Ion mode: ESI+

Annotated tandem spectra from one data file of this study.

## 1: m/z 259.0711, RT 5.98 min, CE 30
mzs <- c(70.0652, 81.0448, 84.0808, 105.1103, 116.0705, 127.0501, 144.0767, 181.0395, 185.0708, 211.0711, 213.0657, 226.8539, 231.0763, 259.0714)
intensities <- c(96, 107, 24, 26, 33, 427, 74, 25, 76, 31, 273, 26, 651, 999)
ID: Composition C13H11N2O4+; not identified further. Estimated probability 0.99.
Assigned peaks: m/z 259.0714 precursor | m/z 231.0763 C12H11N2O3+ | m/z 213.0657 C12H9N2O2+ | m/z 185.0708 C11H9N2O+ | m/z 127.0501 C5H7N2O2+ | m/z 81.0448 C4H5N2+

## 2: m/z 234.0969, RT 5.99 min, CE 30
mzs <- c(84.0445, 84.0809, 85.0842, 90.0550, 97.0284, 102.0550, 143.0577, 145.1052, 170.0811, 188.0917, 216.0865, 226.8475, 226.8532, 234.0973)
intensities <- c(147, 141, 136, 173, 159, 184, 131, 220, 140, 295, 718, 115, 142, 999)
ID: Composition C9H16NO6+; not identified further. Class: Carboxylic acids and derivatives. Estimated probability 1.00.
Assigned peaks: m/z 234.0973 precursor | m/z 216.0865 C9H14NO5+ | m/z 188.0917 C8H14NO4+ | m/z 170.0811 C8H12NO3+ | m/z 102.0550 C4H8NO2+ | m/z 97.0284 C5H5O2+ | m/z 90.0550 C3H8NO2+ | m/z 84.0809 C5H10N+ | m/z 84.0445 C4H6NO+

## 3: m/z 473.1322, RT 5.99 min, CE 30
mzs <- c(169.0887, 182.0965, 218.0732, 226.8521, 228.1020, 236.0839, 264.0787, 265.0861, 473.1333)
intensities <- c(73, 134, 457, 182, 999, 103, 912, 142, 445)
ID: No confident match or formula.

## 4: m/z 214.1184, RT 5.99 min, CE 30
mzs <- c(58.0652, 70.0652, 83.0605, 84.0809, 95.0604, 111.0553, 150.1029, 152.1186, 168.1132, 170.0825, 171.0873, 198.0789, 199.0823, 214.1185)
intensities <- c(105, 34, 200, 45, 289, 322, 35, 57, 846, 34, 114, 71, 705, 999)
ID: Ion C9H16N3O3+, likely [M+H]+ of C9H15N3O3; structure open. Class: Carboxylic acids and derivatives. Estimated probability 0.97.
Assigned peaks: m/z 214.1185 precursor | m/z 168.1132 C8H14N3O+ | m/z 152.1186 C8H14N3+ | m/z 150.1029 C8H12N3+ | m/z 111.0553 C5H7N2O+ | m/z 95.0604 C5H7N2+ | m/z 84.0809 C5H10N+ | m/z 83.0605 C4H7N2+ | m/z 70.0652 C4H8N+ | m/z 58.0652 C3H8N+
Structure candidates for C9H15N3O3 [M+H]+, most likely first: 2-(2-hydroxypropylamino)-3-(1H-imidazol-5-yl)propanoic acid, CC(O)CNC(Cc1cnc[nH]1)C(=O)O (0.08) | 2-(3-hydroxypropylamino)-3-(1H-imidazol-5-yl)propanoic acid, O=C(O)C(Cc1cnc[nH]1)NCCCO (0.05) | other (0.87)

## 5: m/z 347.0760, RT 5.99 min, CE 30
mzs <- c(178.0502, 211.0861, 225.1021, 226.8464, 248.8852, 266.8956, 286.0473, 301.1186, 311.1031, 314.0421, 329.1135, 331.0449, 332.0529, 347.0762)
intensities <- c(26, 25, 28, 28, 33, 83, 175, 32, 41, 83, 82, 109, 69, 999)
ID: Ion C17H15O8+, likely [M+H]+ of C17H14O8; structure open. Class: Flavonoids. Estimated probability 0.91.
Assigned peaks: m/z 347.0762 precursor | m/z 332.0529 C16H12O8+• | m/z 331.0449 C16H11O8+ | m/z 314.0421 C16H10O7+• | m/z 286.0473 C15H10O6+•
Structure candidates for C17H14O8 [M+H]+, most likely first: Eupatolitin, COc1cc2oc(-c3ccc(O)c(O)c3)c(O)c(=O)c2c(O)c1OC (0.18) | Spinacetin, COc1cc(-c2oc3cc(O)c(OC)c(O)c3c(=O)c2O)ccc1O (0.06) | 3',4',5,6-Tetrahydroxy-3,7-dimethoxyflavone, COc1cc2oc(-c3ccc(O)c(O)c3)c(OC)c(=O)c2c(O)c1O (0.06) | other (0.70)

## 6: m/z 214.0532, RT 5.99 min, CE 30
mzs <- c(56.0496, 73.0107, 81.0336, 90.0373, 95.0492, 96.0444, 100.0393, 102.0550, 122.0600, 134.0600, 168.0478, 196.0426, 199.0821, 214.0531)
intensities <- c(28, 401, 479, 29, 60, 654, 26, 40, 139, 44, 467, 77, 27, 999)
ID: Composition C9H12NO3S+; not identified further. Estimated probability 1.00.
Assigned peaks: m/z 214.0531 precursor | m/z 196.0426 C9H10NO2S+ | m/z 168.0478 C8H10NOS+ | m/z 134.0600 C8H8NO+ | m/z 122.0600 C7H8NO+ | m/z 102.0550 C4H8NO2+ | m/z 96.0444 C5H6NO+ | m/z 95.0492 C6H7O+ | m/z 90.0373 C3H8NS+ | m/z 81.0336 C5H5O+ | m/z 73.0107 C3H5S+ | m/z 56.0496 C3H6N+

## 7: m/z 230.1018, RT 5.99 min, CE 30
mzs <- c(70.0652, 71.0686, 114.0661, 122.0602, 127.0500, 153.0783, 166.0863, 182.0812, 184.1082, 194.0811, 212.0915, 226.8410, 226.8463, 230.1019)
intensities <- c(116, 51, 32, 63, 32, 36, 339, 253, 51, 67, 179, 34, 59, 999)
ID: Composition C10H16NO5+; not identified further. Estimated probability 1.00.
Assigned peaks: m/z 230.1019 precursor | m/z 212.0915 C10H14NO4+ | m/z 194.0811 C10H12NO3+ | m/z 182.0812 C9H12NO3+ | m/z 166.0863 C9H12NO2+ | m/z 153.0783 C8H11NO2+• | m/z 122.0602 C7H8NO+ | m/z 70.0652 C4H8N+

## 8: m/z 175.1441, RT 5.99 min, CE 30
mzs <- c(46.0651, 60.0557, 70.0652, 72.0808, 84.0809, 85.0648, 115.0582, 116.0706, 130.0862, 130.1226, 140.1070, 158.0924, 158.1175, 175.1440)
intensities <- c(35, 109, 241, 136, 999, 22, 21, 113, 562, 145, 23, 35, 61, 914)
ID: Ion C8H19N2O2+, likely [M+H]+ of C8H18N2O2; structure open. Class: Carboxylic acids and derivatives. Estimated probability 0.78.
Assigned peaks: m/z 175.1440 precursor | m/z 158.1175 C8H16NO2+ | m/z 130.1226 C7H16NO+ | m/z 130.0862 C6H12NO2+ | m/z 116.0706 C5H10NO2+ | m/z 84.0809 C5H10N+ | m/z 72.0808 C4H10N+ | m/z 70.0652 C4H8N+
Structure candidates for C8H18N2O2 [M+H]+, most likely first: N6,N6-Dimethyllysine, CN(C)CCCCC(N)C(=O)O (0.36) | 2-amino-6-(ethylamino)hexanoic acid, CCNCCCCC(N)C(=O)O (0.05) | other (0.59)

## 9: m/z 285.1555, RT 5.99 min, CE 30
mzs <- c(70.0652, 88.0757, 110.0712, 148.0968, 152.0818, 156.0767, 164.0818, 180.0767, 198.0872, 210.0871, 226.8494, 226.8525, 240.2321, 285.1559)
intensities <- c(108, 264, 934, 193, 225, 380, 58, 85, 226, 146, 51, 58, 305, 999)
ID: Ion C12H21N4O4+, likely [M+H]+ of C12H20N4O4; structure open. Class: Peptidomimetics. Estimated probability 0.99.
Assigned peaks: m/z 285.1559 precursor | m/z 210.0871 C9H12N3O3+ | m/z 198.0872 C8H12N3O3+ | m/z 180.0767 C8H10N3O2+ | m/z 164.0818 C8H10N3O+ | m/z 156.0767 C6H10N3O2+ | m/z 152.0818 C7H10N3O+ | m/z 148.0968 C6H14NO3+ | m/z 110.0712 C5H8N3+ | m/z 88.0757 C4H10NO+ | m/z 70.0652 C4H8N+

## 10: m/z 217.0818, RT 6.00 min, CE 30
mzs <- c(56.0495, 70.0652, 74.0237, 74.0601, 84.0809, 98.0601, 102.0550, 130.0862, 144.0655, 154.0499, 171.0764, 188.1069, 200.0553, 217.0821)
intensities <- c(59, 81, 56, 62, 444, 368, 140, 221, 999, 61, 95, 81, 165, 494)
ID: Composition C8H13N2O5+; not identified further. Estimated probability 0.99.
Assigned peaks: m/z 217.0821 precursor | m/z 200.0553 C8H10NO5+ | m/z 171.0764 C7H11N2O3+ | m/z 154.0499 C7H8NO3+ | m/z 144.0655 C6H10NO3+ | m/z 130.0862 C6H12NO2+ | m/z 102.0550 C4H8NO2+ | m/z 98.0601 C5H8NO+ | m/z 84.0809 C5H10N+ | m/z 74.0601 C3H8NO+ | m/z 74.0237 C2H4NO2+ | m/z 70.0652 C4H8N+ | m/z 56.0495 C3H6N+

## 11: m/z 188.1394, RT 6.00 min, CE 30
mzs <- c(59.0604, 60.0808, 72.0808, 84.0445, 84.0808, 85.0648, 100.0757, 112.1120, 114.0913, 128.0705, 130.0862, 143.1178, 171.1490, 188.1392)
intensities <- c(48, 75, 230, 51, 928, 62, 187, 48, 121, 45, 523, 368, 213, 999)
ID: Tentative: NIL (C8H17N3O2, [M+H]+), CC(N)=NCCCCC(N)C(=O)O, or a close isomer. Class: Organic acids and derivatives / Carboxylic acids and derivatives.
Assigned peaks: m/z 188.1392 precursor | m/z 143.1178 C7H15N2O+ | m/z 130.0862 C6H12NO2+ | m/z 85.0648 C5H9O+ | m/z 84.0808 C5H10N+ | m/z 59.0604 C2H7N2+

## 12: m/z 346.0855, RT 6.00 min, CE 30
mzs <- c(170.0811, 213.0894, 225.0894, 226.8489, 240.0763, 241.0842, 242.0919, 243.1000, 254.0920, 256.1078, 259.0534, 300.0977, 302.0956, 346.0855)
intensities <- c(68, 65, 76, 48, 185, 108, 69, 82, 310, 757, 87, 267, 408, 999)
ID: Level 4: C16H15N3O4S | [M+H]+.
Assigned peaks: m/z 346.0855 precursor | m/z 302.0956 C15H16N3O2S+ | m/z 300.0977 C15H14N3O4+ | m/z 259.0534 C13H11N2O2S+ | m/z 256.1078 C14H14N3O2+ | m/z 254.0920 C14H12N3O2+ | m/z 243.1000 C13H13N3O2+• | m/z 242.0919 C13H12N3O2+ | m/z 241.0842 C13H11N3O2+• | m/z 240.0763 C13H10N3O2+ | m/z 170.0811 C8H12NO3+

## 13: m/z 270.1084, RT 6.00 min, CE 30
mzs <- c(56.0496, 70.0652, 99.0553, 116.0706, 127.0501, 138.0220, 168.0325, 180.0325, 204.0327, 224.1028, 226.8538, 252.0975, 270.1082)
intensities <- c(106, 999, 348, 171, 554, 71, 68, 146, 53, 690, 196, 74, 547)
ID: Composition C11H16N3O5+; not identified further. Class: Carboxylic acids and derivatives. Estimated probability 1.00.
Assigned peaks: m/z 270.1082 precursor | m/z 252.0975 C11H14N3O4+ | m/z 224.1028 C10H14N3O3+ | m/z 127.0501 C5H7N2O2+ | m/z 116.0706 C5H10NO2+ | m/z 99.0553 C4H7N2O+ | m/z 70.0652 C4H8N+ | m/z 56.0496 C3H6N+

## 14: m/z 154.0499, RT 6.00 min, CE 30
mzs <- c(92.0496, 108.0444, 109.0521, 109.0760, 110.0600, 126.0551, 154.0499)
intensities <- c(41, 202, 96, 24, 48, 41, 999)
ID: Composition C7H8NO3+; not identified further. Estimated probability 1.00.
Assigned peaks: m/z 154.0499 precursor | m/z 126.0551 C6H8NO2+ | m/z 110.0600 C6H8NO+ | m/z 109.0521 C6H7NO+• | m/z 108.0444 C6H6NO+ | m/z 92.0496 C6H6N+

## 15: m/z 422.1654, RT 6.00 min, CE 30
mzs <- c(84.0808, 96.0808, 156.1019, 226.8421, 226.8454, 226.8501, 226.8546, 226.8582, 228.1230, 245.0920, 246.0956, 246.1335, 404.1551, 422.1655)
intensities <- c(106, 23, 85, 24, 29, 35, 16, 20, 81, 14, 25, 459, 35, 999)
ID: Tentative composition C17H28NO11+. Estimated probability 0.89.
Assigned peaks: m/z 422.1655 precursor | m/z 404.1551 C17H26NO10+ | m/z 246.1335 C11H20NO5+ | m/z 228.1230 C11H18NO4+ | m/z 156.1019 C8H14NO2+ | m/z 96.0808 C6H10N+ | m/z 84.0808 C5H10N+

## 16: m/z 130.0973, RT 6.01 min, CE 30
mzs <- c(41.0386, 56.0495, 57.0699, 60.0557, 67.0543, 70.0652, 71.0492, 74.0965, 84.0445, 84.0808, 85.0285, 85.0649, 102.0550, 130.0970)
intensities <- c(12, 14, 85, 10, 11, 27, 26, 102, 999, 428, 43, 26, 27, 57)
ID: Composition C5H12N3O+; not identified further. Possibly formed in the source. Estimated probability 0.98.
Assigned peaks: m/z 130.0970 precursor | m/z 84.0445 C4H6NO+ | m/z 74.0965 C4H12N+ | m/z 57.0699 C4H9+

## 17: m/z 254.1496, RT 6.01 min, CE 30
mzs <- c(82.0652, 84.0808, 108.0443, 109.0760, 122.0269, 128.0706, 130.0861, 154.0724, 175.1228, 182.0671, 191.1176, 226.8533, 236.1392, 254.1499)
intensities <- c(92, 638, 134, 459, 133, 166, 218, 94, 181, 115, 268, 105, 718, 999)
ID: Ion C12H20N3O3+, likely [M+H]+ of C12H19N3O3; structure open. Estimated probability 0.84.
Assigned peaks: m/z 254.1499 precursor | m/z 236.1392 C12H18N3O2+ | m/z 191.1176 C11H15N2O+ | m/z 175.1228 C11H15N2+ | m/z 130.0861 C6H12NO2+ | m/z 128.0706 C6H10NO2+ | m/z 109.0760 C6H9N2+ | m/z 108.0443 C6H6NO+ | m/z 84.0808 C5H10N+ | m/z 82.0652 C5H8N+

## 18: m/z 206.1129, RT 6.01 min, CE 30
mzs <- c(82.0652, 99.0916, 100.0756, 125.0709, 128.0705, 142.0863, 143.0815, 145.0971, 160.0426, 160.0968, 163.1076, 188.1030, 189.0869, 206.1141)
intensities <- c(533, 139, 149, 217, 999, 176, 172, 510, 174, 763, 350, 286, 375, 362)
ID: Ion C7H16N3O4+, likely [M+H]+ of C7H15N3O4; structure open. Class: Carboxylic acids and derivatives. Estimated probability 0.95.
Assigned peaks: m/z 206.1141 precursor | m/z 189.0869 C7H13N2O4+ | m/z 188.1030 C7H14N3O3+ | m/z 163.1076 C6H15N2O3+ | m/z 145.0971 C6H13N2O2+ | m/z 143.0815 C6H11N2O2+ | m/z 128.0705 C6H10NO2+ | m/z 125.0709 C6H9N2O+ | m/z 100.0756 C5H10NO+ | m/z 99.0916 C5H11N2+ | m/z 82.0652 C5H8N+
Structure candidates for C7H15N3O4 [M+H]+, most likely first: 2-amino-6-(carbamoylamino)-4-hydroxyhexanoic acid, NC(=O)NCCC(O)CC(N)C(=O)O (0.17) | 2-amino-6-(carbamoylamino)-5-hydroxyhexanoic acid, NC(=O)NCC(O)CCC(N)C(=O)O (in silico) (0.14) | other (0.69)

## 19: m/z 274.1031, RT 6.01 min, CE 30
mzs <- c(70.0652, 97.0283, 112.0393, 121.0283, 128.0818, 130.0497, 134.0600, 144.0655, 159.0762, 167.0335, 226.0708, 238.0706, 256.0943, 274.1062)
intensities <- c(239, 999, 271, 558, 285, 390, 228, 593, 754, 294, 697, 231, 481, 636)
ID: Tentative composition C10H16N3O6+. Estimated probability 0.83.
Assigned peaks: m/z 274.1062 precursor | m/z 167.0335 C8H7O4+ | m/z 159.0762 C6H11N2O3+ | m/z 144.0655 C6H10NO3+ | m/z 134.0600 C8H8NO+ | m/z 130.0497 C5H8NO3+ | m/z 128.0818 C5H10N3O+ | m/z 121.0283 C7H5O2+ | m/z 112.0393 C5H6NO2+ | m/z 97.0283 C5H5O2+ | m/z 70.0652 C4H8N+

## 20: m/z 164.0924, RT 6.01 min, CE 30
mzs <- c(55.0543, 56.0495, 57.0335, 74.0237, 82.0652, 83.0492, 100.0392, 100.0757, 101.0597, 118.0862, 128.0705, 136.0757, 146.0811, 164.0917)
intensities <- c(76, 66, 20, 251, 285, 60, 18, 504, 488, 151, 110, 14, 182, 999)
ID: Ion C6H14NO4+, likely [M+H]+ of C6H13NO4; structure open. Estimated probability 0.99.
Assigned peaks: m/z 164.0917 precursor | m/z 146.0811 C6H12NO3+ | m/z 128.0705 C6H10NO2+ | m/z 118.0862 C5H12NO2+ | m/z 101.0597 C5H9O2+ | m/z 100.0757 C5H10NO+ | m/z 83.0492 C5H7O+ | m/z 82.0652 C5H8N+ | m/z 74.0237 C2H4NO2+ | m/z 56.0495 C3H6N+ | m/z 55.0543 C4H7+
Structure candidates for C6H13NO4 [M+H]+, most likely first: 2-amino-5,6-dihydroxyhexanoic acid, NC(CCC(O)CO)C(=O)O (0.15) | 2-amino-6,6-dihydroxyhexanoic acid, NC(CCCC(O)O)C(=O)O (0.06) | other (0.79)

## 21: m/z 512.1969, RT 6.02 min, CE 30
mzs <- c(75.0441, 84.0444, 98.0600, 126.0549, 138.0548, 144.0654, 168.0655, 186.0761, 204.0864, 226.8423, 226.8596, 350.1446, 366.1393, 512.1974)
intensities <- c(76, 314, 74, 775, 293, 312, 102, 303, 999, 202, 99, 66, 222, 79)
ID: Composition C20H34NO14+; not identified further. Class: Organooxygen compounds. Estimated probability 1.00.
Assigned peaks: m/z 512.1974 precursor | m/z 366.1393 C14H24NO10+ | m/z 350.1446 C14H24NO9+ | m/z 204.0864 C8H14NO5+ | m/z 186.0761 C8H12NO4+ | m/z 168.0655 C8H10NO3+ | m/z 144.0654 C6H10NO3+ | m/z 138.0548 C7H8NO2+ | m/z 126.0549 C6H8NO2+ | m/z 98.0600 C5H8NO+ | m/z 84.0444 C4H6NO+ | m/z 75.0441 C3H7O2+

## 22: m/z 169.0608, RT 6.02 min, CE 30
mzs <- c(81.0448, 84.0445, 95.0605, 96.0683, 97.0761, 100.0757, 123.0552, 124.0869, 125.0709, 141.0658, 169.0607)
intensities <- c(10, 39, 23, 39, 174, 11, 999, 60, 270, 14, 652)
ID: Composition C7H9N2O3+; not identified further. Class: Azoles. Estimated probability 1.00.
Assigned peaks: m/z 169.0607 precursor | m/z 125.0709 C6H9N2O+ | m/z 123.0552 C6H7N2O+ | m/z 97.0761 C5H9N2+

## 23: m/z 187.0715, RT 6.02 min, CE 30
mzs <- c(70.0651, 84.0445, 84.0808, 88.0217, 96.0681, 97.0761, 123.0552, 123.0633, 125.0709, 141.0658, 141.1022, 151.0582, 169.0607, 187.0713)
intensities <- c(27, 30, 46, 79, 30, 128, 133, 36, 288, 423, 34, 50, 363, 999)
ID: Composition C7H11N2O4+; not identified further. Estimated probability 1.00.
Assigned peaks: m/z 187.0713 precursor | m/z 169.0607 C7H9N2O3+ | m/z 141.0658 C6H9N2O2+ | m/z 125.0709 C6H9N2O+ | m/z 123.0552 C6H7N2O+ | m/z 97.0761 C5H9N2+ | m/z 84.0808 C5H10N+ | m/z 84.0445 C4H6NO+ | m/z 70.0651 C4H8N+

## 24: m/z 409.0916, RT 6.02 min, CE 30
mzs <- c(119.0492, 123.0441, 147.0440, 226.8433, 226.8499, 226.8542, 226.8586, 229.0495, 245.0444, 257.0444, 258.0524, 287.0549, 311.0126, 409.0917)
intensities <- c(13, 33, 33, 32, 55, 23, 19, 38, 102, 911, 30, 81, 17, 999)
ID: Ion C22H17O8+, likely [M+H]+ of C22H16O8; structure open. Estimated probability 0.98.
Assigned peaks: m/z 409.0917 precursor | m/z 287.0549 C15H11O6+ | m/z 257.0444 C14H9O5+ | m/z 245.0444 C13H9O5+ | m/z 229.0495 C13H9O4+
Structure candidates for C22H17O8 [M]+, most likely first: Oc1cc(O)c2cc3c4c(c(O)cc3[o+]c2c1)CC(O)C(c1ccc(O)c(O)c1)O4 (0.14) | other (0.86)

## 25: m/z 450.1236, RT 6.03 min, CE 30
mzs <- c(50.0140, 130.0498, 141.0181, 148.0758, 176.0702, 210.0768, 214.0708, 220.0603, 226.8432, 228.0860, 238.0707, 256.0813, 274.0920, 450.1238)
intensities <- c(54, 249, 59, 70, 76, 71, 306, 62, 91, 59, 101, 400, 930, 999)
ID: Precursor ion composition C17H24NO13+; no structure assigned.
Assigned peaks: m/z 450.1238 precursor | m/z 274.0920 C11H16NO7+ | m/z 256.0813 C11H14NO6+ | m/z 238.0707 C11H12NO5+ | m/z 228.0860 C10H14NO5+ | m/z 220.0603 C11H10NO4+ | m/z 214.0708 C9H12NO5+ | m/z 210.0768 C10H12NO4+ | m/z 176.0702 C10H10NO2+ | m/z 141.0181 C6H5O4+

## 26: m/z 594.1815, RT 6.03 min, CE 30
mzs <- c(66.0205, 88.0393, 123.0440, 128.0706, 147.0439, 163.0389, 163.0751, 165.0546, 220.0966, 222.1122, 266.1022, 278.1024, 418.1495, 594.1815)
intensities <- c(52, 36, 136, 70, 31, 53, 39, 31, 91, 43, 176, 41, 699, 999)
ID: Ion C27H32NO14+, likely [M+H]+ of C27H31NO14; structure open. Class: Flavonoids. Estimated probability 0.97.
Assigned peaks: m/z 594.1815 precursor | m/z 418.1495 C21H24NO8+ | m/z 278.1024 C14H16NO5+ | m/z 266.1022 C13H16NO5+ | m/z 222.1122 C12H16NO3+ | m/z 220.0966 C12H14NO3+ | m/z 165.0546 C9H9O3+ | m/z 163.0751 C10H11O2+ | m/z 163.0389 C9H7O3+ | m/z 147.0439 C9H7O2+ | m/z 128.0706 C6H10NO2+ | m/z 123.0440 C7H7O2+ | m/z 88.0393 C3H6NO2+

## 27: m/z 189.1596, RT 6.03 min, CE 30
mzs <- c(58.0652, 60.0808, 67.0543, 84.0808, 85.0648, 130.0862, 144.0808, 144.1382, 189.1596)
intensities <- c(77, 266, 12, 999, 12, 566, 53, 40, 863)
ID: Composition C9H21N2O2+; not identified further. Class: Carboxylic acids and derivatives. Estimated probability 1.00.
Assigned peaks: m/z 189.1596 precursor | m/z 130.0862 C6H12NO2+ | m/z 84.0808 C5H10N+ | m/z 60.0808 C3H10N+ | m/z 58.0652 C3H8N+

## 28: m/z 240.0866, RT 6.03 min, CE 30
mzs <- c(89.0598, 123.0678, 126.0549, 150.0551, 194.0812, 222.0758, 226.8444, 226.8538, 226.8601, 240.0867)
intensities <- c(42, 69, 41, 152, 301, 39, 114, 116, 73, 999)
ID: Composition C11H14NO5+; not identified further. Estimated probability 0.99.
Assigned peaks: m/z 240.0867 precursor | m/z 222.0758 C11H12NO4+ | m/z 194.0812 C10H12NO3+ | m/z 150.0551 C8H8NO2+ | m/z 126.0549 C6H8NO2+ | m/z 123.0678 C7H9NO+• | m/z 89.0598 C4H9O2+
Structure candidates for C11H13NO5 [M+H]+, most likely first: CC(C(=O)O)N1C(=O)C2C3CCC(O3)C2C1=O (0.12) | other (0.88)

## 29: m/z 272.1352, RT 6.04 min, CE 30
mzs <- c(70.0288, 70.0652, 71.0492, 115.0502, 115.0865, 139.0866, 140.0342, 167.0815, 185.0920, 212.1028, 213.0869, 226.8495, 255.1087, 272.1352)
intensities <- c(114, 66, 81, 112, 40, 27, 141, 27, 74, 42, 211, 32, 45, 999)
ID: Ion C10H18N5O4+, likely [M+H]+ of C10H17N5O4; structure open. Class: Carboxylic acids and derivatives. Estimated probability 0.94.
Assigned peaks: m/z 272.1352 precursor | m/z 255.1087 C10H15N4O4+ | m/z 213.0869 C9H13N2O4+ | m/z 212.1028 C9H14N3O3+ | m/z 185.0920 C8H13N2O3+ | m/z 167.0815 C8H11N2O2+ | m/z 140.0342 C6H6NO3+ | m/z 139.0866 C7H11N2O+ | m/z 115.0865 C5H11N2O+ | m/z 115.0502 C4H7N2O2+ | m/z 71.0492 C4H7O+ | m/z 70.0652 C4H8N+ | m/z 70.0288 C3H4NO+

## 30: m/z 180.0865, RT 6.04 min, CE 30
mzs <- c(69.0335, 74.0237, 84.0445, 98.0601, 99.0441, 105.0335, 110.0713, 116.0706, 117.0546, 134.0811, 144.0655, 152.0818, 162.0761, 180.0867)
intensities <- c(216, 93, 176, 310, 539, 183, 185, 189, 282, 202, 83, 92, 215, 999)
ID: Ion C6H14NO5+, likely [M+H]+ of C6H13NO5; structure open. Class: Carboxylic acids and derivatives. Estimated probability 0.95.
Assigned peaks: m/z 180.0867 precursor | m/z 162.0761 C6H12NO4+ | m/z 144.0655 C6H10NO3+ | m/z 134.0811 C5H12NO3+ | m/z 117.0546 C5H9O3+ | m/z 116.0706 C5H10NO2+ | m/z 99.0441 C5H7O2+ | m/z 98.0601 C5H8NO+ | m/z 84.0445 C4H6NO+ | m/z 74.0237 C2H4NO2+ | m/z 69.0335 C4H5O+
Structure candidates for C6H13NO5 [M+H]+, most likely first: 2-amino-4,5-dihydroxy-4-(hydroxymethyl)pentanoic acid, NC(CC(O)(CO)CO)C(=O)O (0.04) | NC(C(=O)O)C(O)CC(O)CO (in silico) (0.03) | 2-amino-4,5,6-trihydroxyhexanoic acid, NC(CC(O)C(O)CO)C(=O)O (in silico) (0.03) | other (0.90)

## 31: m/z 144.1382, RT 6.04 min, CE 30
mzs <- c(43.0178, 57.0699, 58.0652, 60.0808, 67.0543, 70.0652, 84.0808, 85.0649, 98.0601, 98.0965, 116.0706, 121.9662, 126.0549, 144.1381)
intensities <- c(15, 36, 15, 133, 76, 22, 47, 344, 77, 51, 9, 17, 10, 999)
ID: Composition C8H18NO+; not identified further. Estimated probability 1.00.
Assigned peaks: m/z 144.1381 precursor | m/z 98.0965 C6H12N+ | m/z 85.0649 C5H9O+ | m/z 84.0808 C5H10N+ | m/z 70.0652 C4H8N+ | m/z 67.0543 C5H7+ | m/z 60.0808 C3H10N+ | m/z 58.0652 C3H8N+ | m/z 57.0699 C4H9+ | m/z 43.0178 C2H3O+
Structure candidates for C8H18NO [M]+, most likely first: trimethyl(5-oxopentyl)azanium, C[N+](C)(C)CCCCC=O (0.10) | N,N,N-trimethyl-N-(4-oxopentyl)ammonium, CC(=O)CCC[N+](C)(C)C (0.06) | CC(CC=O)C[N+](C)(C)C (in silico) (0.03) | other (0.81)

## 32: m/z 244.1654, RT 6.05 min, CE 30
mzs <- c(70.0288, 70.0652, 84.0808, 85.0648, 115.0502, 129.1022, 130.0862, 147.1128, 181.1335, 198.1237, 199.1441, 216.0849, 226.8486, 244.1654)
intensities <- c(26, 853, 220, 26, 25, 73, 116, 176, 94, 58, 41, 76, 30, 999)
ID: Ion C11H22N3O3+, likely [M+H]+ of C11H21N3O3; structure open. Class: Carboxylic acids and derivatives. Estimated probability 0.95.
Assigned peaks: m/z 244.1654 precursor | m/z 199.1441 C10H19N2O2+ | m/z 198.1237 C9H16N3O2+ | m/z 181.1335 C10H17N2O+ | m/z 147.1128 C6H15N2O2+ | m/z 130.0862 C6H12NO2+ | m/z 129.1022 C6H13N2O+ | m/z 84.0808 C5H10N+ | m/z 70.0652 C4H8N+
Structure candidates for C11H21N3O3 [M+H]+, most likely first: Lysylproline, NCCCCC(N)C(=O)N1CCCC1C(=O)O (0.16) | prolyllysine, NCCCCC(NC(=O)C1CCCN1)C(=O)O (0.14) | other (0.70)

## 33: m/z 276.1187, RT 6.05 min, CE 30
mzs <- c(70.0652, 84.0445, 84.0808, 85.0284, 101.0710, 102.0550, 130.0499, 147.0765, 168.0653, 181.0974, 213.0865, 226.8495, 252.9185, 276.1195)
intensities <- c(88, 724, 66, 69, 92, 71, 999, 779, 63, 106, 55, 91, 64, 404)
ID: Composition C10H18N3O6+; not identified further. Estimated probability 1.00.
Assigned peaks: m/z 276.1195 precursor | m/z 213.0865 C9H13N2O4+ | m/z 181.0974 C9H13N2O2+ | m/z 168.0653 C8H10NO3+ | m/z 147.0765 C5H11N2O3+ | m/z 130.0499 C5H8NO3+ | m/z 102.0550 C4H8NO2+ | m/z 101.0710 C4H9N2O+ | m/z 85.0284 C4H5O2+ | m/z 84.0808 C5H10N+ | m/z 84.0445 C4H6NO+ | m/z 70.0652 C4H8N+
